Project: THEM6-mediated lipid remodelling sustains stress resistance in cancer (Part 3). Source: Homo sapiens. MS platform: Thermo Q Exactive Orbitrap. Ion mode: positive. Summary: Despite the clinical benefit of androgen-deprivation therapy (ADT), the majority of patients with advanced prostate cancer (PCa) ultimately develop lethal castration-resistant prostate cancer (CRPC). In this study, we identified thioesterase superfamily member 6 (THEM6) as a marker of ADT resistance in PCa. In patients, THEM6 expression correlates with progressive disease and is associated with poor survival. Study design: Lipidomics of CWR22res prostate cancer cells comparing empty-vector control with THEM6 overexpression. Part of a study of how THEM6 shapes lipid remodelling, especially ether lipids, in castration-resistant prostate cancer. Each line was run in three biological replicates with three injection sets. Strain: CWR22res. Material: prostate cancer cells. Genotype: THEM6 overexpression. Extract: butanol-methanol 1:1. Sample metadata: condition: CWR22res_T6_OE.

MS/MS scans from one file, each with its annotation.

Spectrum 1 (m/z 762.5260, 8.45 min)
- 577.517[100] (C37H69O4+ (C3H8NO6P lost))
- 184.073[26]
- 185.076[7]
- 186.078[5]
- 237.222[4]
- 341.304[4]
- 81.070[3]
- 324.250[2]
- 187.081[2]
- 95.085[2]
Assignment: [M+H]+ of PS 34:1, C40H76NO10P (rule-based lipid annotation).

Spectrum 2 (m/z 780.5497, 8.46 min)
- 184.073[100]
- 597.485[71]
- 780.549[67] (precursor)
- 721.474[54] (C39H71NaO8P+ (C3H9N lost))
- 146.981[53] (C2H5NaO4P+)
- 86.096[14] (C5H12N+)
- 575.494[13]
- 364.180[7]
- 191.124[7]
- 91.898[7]
Assignment: The ion is C42H80NNaO8P+. Estimated probability 0.99.

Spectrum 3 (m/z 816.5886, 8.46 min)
- 184.073[100] (C5H15NO4P+)
- 371.818[5]
- 280.141[5]
- 139.060[4]
- 278.101[4]
- 162.077[4]
- 330.757[4]
- 150.075[3]
- 122.940[3]
- 75.001[3]
Assignment: [M+H]+ of PC O-40:8, C48H82NO7P (rule-based lipid annotation).

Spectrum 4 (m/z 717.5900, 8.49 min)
- 184.073[100] (C5H15NO4P+)
- 717.581[1] (precursor)
- 86.096[1]
- 185.076[1]
Assignment: Likely formula C40H81N2O6P ([M+H]+, ion C40H82N2O6P+). Estimated probability 0.94.

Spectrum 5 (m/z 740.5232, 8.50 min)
- 599.501[100] (C39H67O4+ (C2H8NO4P lost))
- 313.272[37] (C19H37O3+)
- 184.073[24] (C5H15NO4P+)
- 330.271[7]
- 203.180[7]
- 119.085[6] (C9H11+)
- 405.186[6]
- 453.775[5]
Assignment: The ion is C41H75NO8P+. Estimated probability 1.00.

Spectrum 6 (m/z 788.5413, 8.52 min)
- 603.533[100] (C39H71O4+ (C3H8NO6P lost))
- 67.060[4]
- 95.085[3]
- 184.072[3]
- 350.269[3]
- 81.070[2]
- 267.267[2]
- 337.273[2]
- 109.101[2]
- 83.085[2]
Assignment: Level 3: PS 36:2 | C42H78NO10P | [M+H]+.

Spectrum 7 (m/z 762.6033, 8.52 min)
- 577.517[100] (C37H69O4+ (C5H16NO4P lost))
- 184.072[99] (C5H15NO4P+)
- 762.594[8] (precursor)
- 186.078[7]
- 341.305[7] (C21H41O3+)
- 324.253[6] (C19H34NO3+)
- 185.076[6]
- 97.101[6] (C7H13+)
- 95.085[6] (C7H11+)
- 189.187[5]
Assignment: phosphatidylcholine; PC 34:0; C42H84NO8P; [M+H]+. Sum composition; the individual chains are not resolved.

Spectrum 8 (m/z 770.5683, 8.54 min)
- 184.073[100] (C5H15NO4P+)
- 770.562[5] (precursor)
- 743.392[2]
- 378.924[2]
- 191.094[2]
- 588.533[2]
- 210.139[2]
- 88.021[2]
Assignment: The ion is C43H81NO8P+. Estimated probability 0.93.

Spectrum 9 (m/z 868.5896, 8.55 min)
- 591.533[100] (C38H71O4+)
- 591.444[8] (C32H63O9+)
- 422.496[5]
- 451.320[5] (C30H43O3+)
- 339.044[5]
- 205.158[5] (C14H21O+)
- 312.693[5]
- 288.871[4]
- 252.737[4]
- 95.085[4] (C7H11+)
Assignment: PI 35:1, C44H83O13P, [M+NH4]+; phosphatidylinositol by its class-specific fragments. Sum composition; the individual chains are not resolved.

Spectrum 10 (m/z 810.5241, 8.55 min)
- 184.073[100]
- 207.997[36] (C3H8NNaO6P+)
- 603.534[5] (C39H71O4+)
- 185.076[5]
- 642.228[5]
- 338.693[4]
- 488.200[4] (C20H36NNaO9P+)
- 352.770[4]
- 131.956[4]
- 143.189[4]
Assignment: The ion is C42H78NNaO10P+. This ion alone may not settle the call. Estimated probability 0.97.

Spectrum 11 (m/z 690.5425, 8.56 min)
- 184.073[100] (C5H15NO4P+)
- 690.541[8] (precursor)
- 549.485[3]
- 86.096[1]
Assignment: Likely formula C38H76NO7P ([M+H]+, ion C38H77NO7P+). Likely class: Glycerophospholipids. Estimated probability 0.95.

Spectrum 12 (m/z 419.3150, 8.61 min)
- 149.023[100] (C8H5O3+)
- 71.086[81] (C5H11+)
- 85.101[72] (C6H13+)
- 57.070[37] (C4H9+)
- 143.915[32]
- 386.785[32]
- 294.240[31]
- 417.734[30]
- 224.822[28]
- 183.114[25]
Assignment: Likely formula C26H42O4 ([M+H]+, ion C26H43O4+). Estimated probability 0.91.
Chance of each structure for C26H42O4 [M+H]+: Maxacalcitol, C=C1C(=CC=C2CCCC3(C)C2CCC3C(C)OCCC(C)(C)O)CC(O)CC1O (0.33) | Diisononyl phthalate, CC(C)CCCCCCOC(=O)c1ccccc1C(=O)OCCCCCCC(C)C (0.09) | Octyl decyl phthalate, CCCCCCCCCCOC(=O)c1ccccc1C(=O)OCCCCCCCC (0.07) | Dinonyl phthalate, CCCCCCCCCOC(=O)c1ccccc1C(=O)OCCCCCCCCC (0.04) | other (0.47)

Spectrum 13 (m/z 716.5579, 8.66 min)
- 184.073[100] (C5H15NO4P+)
- 716.557[7] (precursor)
- 575.501[7] (C37H67O4+ (C3H12NO3P lost))
- 86.096[1]
Assignment: Likely formula C40H78NO7P ([M+H]+, ion C40H79NO7P+). Estimated probability 0.95.

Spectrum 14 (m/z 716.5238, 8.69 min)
- 184.073[100] (C5H15NO4P+)
- 575.501[9] (C37H67O4+ (C2H8NO4P lost))
- 86.096[1]
Assignment: The ion is C39H75NO8P+. Estimated probability 0.99.

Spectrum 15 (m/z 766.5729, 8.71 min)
- 184.073[100] (C5H15NO4P+)
- 625.517[7]
- 766.573[6] (precursor)
- 339.288[3]
- 86.096[1]
Assignment: The ion is C44H81NO7P+. Likely class: Glycerophospholipids. Estimated probability 1.00.

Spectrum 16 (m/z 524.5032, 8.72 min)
- 250.252[100] (C17H32N+)
- 506.490[16] (C33H64NO2+ (H2O lost))
- 268.261[13]
- 238.253[8] (C16H32N+)
- 264.267[7] (C18H34N+)
- 328.875[6]
- 218.964[5]
- 147.036[4]
Assignment: Likely formula C33H65NO3 ([M+H]+, ion C33H66NO3+). Likely class: Sphingolipids. Estimated probability 1.00.

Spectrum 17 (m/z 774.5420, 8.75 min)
- 184.073[100] (C5H15NO4P+)
- 185.076[25]
- 385.273[20] (C25H37O3+)
- 186.077[10]
- 390.274[7] (C20H41NO4P+)
- 79.054[2]
- 633.520[1]
- 86.096[1]
Assignment: The ion is C45H77NO7P+. Likely class: Glycerophospholipids. Estimated probability 0.99.

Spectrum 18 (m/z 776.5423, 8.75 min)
- 591.533[100] (C38H71O4+ (C3H8NO6P lost))
- 184.073[22]
- 386.275[5]
- 385.271[4]
- 387.276[4]
- 186.077[3]
- 704.908[3]
- 81.070[3]
- 243.763[3]
- 408.805[3]
Assignment: Level 3: PS 35:1 | C41H78NO10P | [M+H]+.

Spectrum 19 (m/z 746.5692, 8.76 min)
- 184.073[100] (C5H15NO4P+)
- 746.568[6] (precursor)
- 86.096[1]
Assignment: [M+H]+ of PC 33:1, C41H80NO8P. Estimated probability 1.00.

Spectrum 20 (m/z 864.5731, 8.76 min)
- 679.561[100]
- 484.831[37]
- 444.398[36]
- 587.464[34] (C37H63O5+)
- 387.746[34]
- 304.895[29]
- 144.895[26]
- 67.961[23]
Assignment: Fragments are those of a phosphatidylserine. Mass fits PS 42:6, C48H82NO10P, as [M+H]+.

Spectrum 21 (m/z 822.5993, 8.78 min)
- 184.073[100] (C5H15NO4P+)
- 339.190[9]
- 302.122[8]
- 261.817[6]
Assignment: Likely formula C47H84NO8P ([M+H]+, ion C47H85NO8P+). Likely class: Glycerophospholipids. Estimated probability 0.92.

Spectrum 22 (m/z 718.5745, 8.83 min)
- 184.073[100] (C5H15NO4P+)
- 718.572[7] (precursor)
- 86.096[1]
Assignment: [M+H]+ of PC O-32:1, C40H80NO7P. Estimated probability 0.99.

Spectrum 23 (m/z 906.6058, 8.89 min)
- 629.549[100] (C41H73O4+)
- 341.304[31] (C21H41O3+)
- 69.950[5]
- 205.194[3]
- 69.946[3]
- 95.085[2]
- 81.070[2]
- 271.242[2]
- 109.101[2]
- 561.393[1]
Assignment: phosphatidylinositol; PI 38:3; C47H85O13P; [M+NH4]+.

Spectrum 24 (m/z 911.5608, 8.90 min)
- 283.018[100] (C6H13NaO9P+)
- 651.526[21]
- 911.551[21] (precursor)
- 629.550[15] (C41H73O4+)
- 686.999[11]
- 762.201[11]
- 855.658[11]
- 344.012[11]
- 226.958[10] (C4H4O9P+)
- 129.922[10]
Assignment: [M+Na]+ of PI 38:3, C47H85O13P. This ion alone may not settle the call. Estimated probability 0.92.

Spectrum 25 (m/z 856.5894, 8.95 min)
- 579.532[100] (C37H71O4+)
- 376.758[4]
- 596.381[4]
- 341.300[3]
- 227.248[3]
Assignment: phosphatidylinositol; PI 34:0; C43H83O13P; [M+NH4]+.

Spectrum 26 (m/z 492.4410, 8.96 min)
- 149.059[100] (C9H9O2+)
- 107.049[94] (C7H7O+)
- 167.070[35] (C9H11O3+)
- 419.351[19] (C27H47O3+ (C4H11N lost))
- 163.112[14] (C11H15O+)
- 262.933[9]
- 57.070[7] (C4H9+)
Assignment: The ion is C31H58NO3+. Estimated probability 1.00.

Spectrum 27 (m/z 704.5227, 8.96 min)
- 184.073[100] (C5H15NO4P+)
- 563.502[74] (C36H67O4+ (C2H8NO4P lost))
- 218.953[4]
- 231.905[3]
- 421.503[3]
- 408.804[3]
- 308.916[3]
Assignment: The ion is C38H75NO8P+. Likely class: Glycerophospholipids. Estimated probability 0.95.

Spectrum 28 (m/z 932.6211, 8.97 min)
- 655.563[100] (C43H75O4+)
- 733.702[4]
- 555.789[4]
- 74.976[3]
- 86.049[3]
Assignment: phosphatidylinositol; PI 40:4; C49H87O13P; [M+NH4]+.

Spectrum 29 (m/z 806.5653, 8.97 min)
- 184.073[100]
- 806.565[36] (precursor)
- 623.495[35]
- 747.483[24]
- 152.938[13]
- 703.073[13]
- 206.124[12]
- 220.035[12] (C5H12NNaO5P+)
- 218.944[12]
- 239.924[11]
Assignment: The ion is C44H82NNaO8P+. This ion alone may not settle the call. Estimated probability 0.94.

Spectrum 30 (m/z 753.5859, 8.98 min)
- 694.512[100] (C38H74NNaO6P+ (C3H9N lost))
- 570.518[78] (C36H69NNaO2+ (C5H14NO4P lost))
- 753.588[62] (precursor)
- 86.096[20] (C5H12N+)
- 585.393[15]
- 509.884[15]
- 233.915[14]
- 442.329[13] (C21H49NO6P+)
Assignment: [M+Na]+ of SM 36:1;O2, C41H83N2O6P. Estimated probability 0.94.

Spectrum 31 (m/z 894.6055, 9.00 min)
- 617.548[100] (C40H73O4+)
- 341.304[21] (C21H41O3+)
- 95.085[4]
- 327.287[3]
- 259.242[2]
- 97.101[2]
- 617.444[2]
- 137.131[2]
- 267.268[2]
- 726.570[2]
Assignment: PI 37:2, C46H85O13P, [M+NH4]+; phosphatidylinositol by its class-specific fragments.

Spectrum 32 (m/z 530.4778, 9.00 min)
- 285.241[100] (C17H33O3+)
- 495.440[80] (C31H59O4+ (H2O + NH3 lost))
- 257.209[35] (C15H29O3+)
- 313.272[23] (C19H37O3+)
- 324.674[11]
- 286.963[11]
- 294.863[10]
- 207.957[10]
- 85.004[8]
Assignment: DG 28:0, C31H60O5, [M+NH4]+; diacylglycerol by its class-specific fragments.

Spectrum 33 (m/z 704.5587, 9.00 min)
- 184.073[100] (C5H15NO4P+)
- 704.556[6] (precursor)
- 563.504[4] (C36H67O4+ (C3H12NO3P lost))
- 86.096[1]
Assignment: [M+H]+ of PC O-31:1, C39H78NO7P. Estimated probability 0.99.

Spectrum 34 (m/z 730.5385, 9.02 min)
- 589.517[100] (C38H69O4+ (C2H8NO4P lost))
- 184.073[96] (C5H15NO4P+)
- 621.282[3]
- 361.374[3]
- 674.434[3]
- 95.085[3]
- 356.412[3]
- 75.922[3]
- 114.021[2]
- 53.057[2]
Assignment: The ion is C40H77NO8P+. Estimated probability 0.99.

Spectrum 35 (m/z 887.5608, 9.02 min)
- 283.018[100] (C6H13NaO9P+)
- 887.555[17] (precursor)
- 605.551[14] (C39H73O4+)
- 627.527[9]
- 320.980[8]
- 202.764[6]
- 154.962[5]
Assignment: Likely formula C45H85O13P ([M+Na]+, ion C45H85NaO13P+). Estimated probability 0.98.

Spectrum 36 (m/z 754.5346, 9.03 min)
- 613.517[100] (C40H69O4+ (C2H8NO4P lost))
- 327.289[39] (C20H39O3+)
- 695.511[16]
- 571.523[8]
- 95.086[7] (C7H11+)
- 81.069[4] (C6H9+)
- 439.527[4]
- 181.885[4]
- 153.886[4]
Assignment: PE 37:4, C42H76NO8P, [M+H]+; phosphatidylethanolamine by its class-specific fragments.

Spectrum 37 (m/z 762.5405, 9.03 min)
- 184.073[100] (C5H15NO4P+)
- 185.077[24]
- 385.273[23] (C25H37O3+)
- 186.077[10]
- 378.275[7] (C19H41NO4P+)
- 692.553[3]
- 621.524[3]
- 583.566[2]
- 146.173[2]
- 82.943[2]
Assignment: Lipid: PC O-36:7 (C44H76NO7P, [M+H]+).

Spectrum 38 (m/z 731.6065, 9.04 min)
- 184.073[100] (C5H15NO4P+)
- 731.605[1] (precursor)
- 86.096[1]
Assignment: The ion is C41H84N2O6P+. Likely class: Sphingolipids. Estimated probability 0.99.
